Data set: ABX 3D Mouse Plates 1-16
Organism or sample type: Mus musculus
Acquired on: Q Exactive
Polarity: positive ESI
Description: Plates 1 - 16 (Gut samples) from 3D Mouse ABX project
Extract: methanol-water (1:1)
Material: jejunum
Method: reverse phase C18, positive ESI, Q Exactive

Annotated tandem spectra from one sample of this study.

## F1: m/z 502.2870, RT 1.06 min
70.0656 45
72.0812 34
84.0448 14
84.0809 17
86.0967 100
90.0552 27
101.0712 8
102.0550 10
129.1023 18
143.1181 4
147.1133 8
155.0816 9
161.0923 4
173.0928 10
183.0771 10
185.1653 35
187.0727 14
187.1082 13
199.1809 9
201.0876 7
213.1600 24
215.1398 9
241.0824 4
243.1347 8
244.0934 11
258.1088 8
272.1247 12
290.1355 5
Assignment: Composition C22H40N5O8+; not identified further. Another ion of the same compound would help confirm this.
Fragment ions: 290.1355 C11H20N3O6+ | 272.1247 C11H18N3O5+ | 258.1088 C10H16N3O5+ | 244.0934 C9H14N3O5+ | 243.1347 C11H19N2O4+ | 241.0824 C10H13N2O5+ | 215.1398 C10H19N2O3+ | 213.1600 C11H21N2O2+ | 201.0876 C8H13N2O4+ | 199.1809 C11H23N2O+ | 187.1082 C8H15N2O3+ | 185.1653 C10H21N2O+ | 183.0771 C8H11N2O3+ | 173.0928 C7H13N2O3+ | 161.0923 C6H13N2O3+ | 155.0816 C7H11N2O2+ | 147.1133 C6H15N2O2+ | 143.1181 C7H15N2O+ | 102.0550 C4H8NO2+ | 101.0712 C4H9N2O+ | 90.0552 C3H8NO2+ | 86.0967 C5H12N+ | 84.0809 C5H10N+ | 84.0448 C4H6NO+ | 72.0812 C4H10N+ | 70.0656 C4H8N+

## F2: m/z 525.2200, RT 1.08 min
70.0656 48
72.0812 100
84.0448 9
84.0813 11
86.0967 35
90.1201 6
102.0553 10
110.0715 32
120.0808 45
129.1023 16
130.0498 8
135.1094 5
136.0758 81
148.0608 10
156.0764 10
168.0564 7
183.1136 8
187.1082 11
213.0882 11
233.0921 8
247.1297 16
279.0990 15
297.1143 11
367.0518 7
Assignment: Ion C23H33N4O10+, likely [M+H]+ of C23H32N4O10; structure open. Class: Polypeptides.
Ranked candidates for C23H32N4O10 [M+H]+: CC(C)C(NC(=O)C(CC(=O)O)NC(=O)C(N)Cc1ccc(O)cc1)C(=O)NC(CCC(=O)O)C(=O)O (in silico) 0.17 | not listed 0.83
Fragment ions: 367.0518 C13H11N4O9+ (C10H22O lost) | 297.1143 C21H15NO+• | 279.0990 C13H15N2O5+ | 247.1297 C10H19N2O5+ | 233.0921 C12H13N2O3+ | 213.0882 C9H13N2O4+ | 187.1082 C8H15N2O3+ | 183.1136 C9H15N2O2+ | 168.0564 C10H6N3+ | 156.0764 C6H10N3O2+ | 148.0608 C5H10NO4+ | 136.0758 C8H10NO+ | 130.0498 C5H8NO3+ | 120.0808 C8H10N+ | 110.0715 C5H8N3+ | 102.0553 C4H8NO2+ | 86.0967 C5H12N+ | 84.0813 C5H10N+ | 84.0448 C4H6NO+ | 72.0812 C4H10N+ | 70.0656 C4H8N+

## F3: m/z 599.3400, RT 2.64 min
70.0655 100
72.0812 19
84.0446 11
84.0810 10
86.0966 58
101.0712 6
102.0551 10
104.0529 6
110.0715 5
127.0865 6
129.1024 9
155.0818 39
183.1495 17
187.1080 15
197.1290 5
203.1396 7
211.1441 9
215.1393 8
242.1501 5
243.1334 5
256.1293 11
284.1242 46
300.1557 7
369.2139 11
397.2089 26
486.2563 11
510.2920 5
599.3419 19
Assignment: Ion C27H47N6O9+, likely [M+H]+ of C27H46N6O9; structure open. Class: Polypeptides.
Fragment ions: 599.3419 C27H47N6O9+ (precursor) | 510.2920 C24H40N5O7+ (C3H7NO2 lost) | 486.2563 C21H36N5O8+ (C6H11NO lost) | 397.2089 C18H29N4O6+ | 300.1557 C13H22N3O5+ | 284.1242 C12H18N3O5+ | 256.1293 C11H18N3O4+ | 243.1334 C11H19N2O4+ | 242.1501 C11H20N3O3+ | 215.1393 C10H19N2O3+ | 211.1441 C11H19N2O2+ | 203.1396 C9H19N2O3+ | 197.1290 C10H17N2O2+ | 187.1080 C8H15N2O3+ | 183.1495 C10H19N2O+ | 155.0818 C7H11N2O2+ | 127.0865 C6H11N2O+ | 110.0715 C5H8N3+ | 102.0551 C4H8NO2+ | 101.0712 C4H9N2O+ | 86.0966 C5H12N+ | 84.0810 C5H10N+ | 84.0446 C4H6NO+ | 72.0812 C4H10N+ | 70.0655 C4H8N+

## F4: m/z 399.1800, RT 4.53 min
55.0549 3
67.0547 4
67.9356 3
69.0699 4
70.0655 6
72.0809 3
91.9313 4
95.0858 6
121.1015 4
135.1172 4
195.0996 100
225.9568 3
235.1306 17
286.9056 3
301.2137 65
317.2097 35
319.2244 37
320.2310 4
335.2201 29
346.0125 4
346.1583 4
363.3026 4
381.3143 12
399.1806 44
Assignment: Ion C18H32NaO6S+, likely [M+Na]+ of C18H32O6S; structure open.
Fragment ions: 399.1806 C18H32NaO6S+ (precursor) | 335.2201 C18H32NaO4+ (O2S lost) | 319.2244 C18H32NaO3+ (SO3 lost) | 317.2097 C18H30NaO3+ (H2O3S lost) | 301.2137 C18H30NaO2+ (H2O4S lost) | 235.1306 C12H20NaO3+ (C6H12O3S lost) | 195.0996 C9H16NaO3+ | 135.1172 C10H15+ | 95.0858 C7H11+ | 67.0547 C5H7+

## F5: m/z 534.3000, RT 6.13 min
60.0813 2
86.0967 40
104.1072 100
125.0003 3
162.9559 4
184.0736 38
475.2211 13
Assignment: Formula C24H50NO6PS ([M+Na]+), rings plus double bonds: 1. No structure assigned.
Fragment ions: 104.1072 C5H14NO+ | 86.0967 C5H12N+
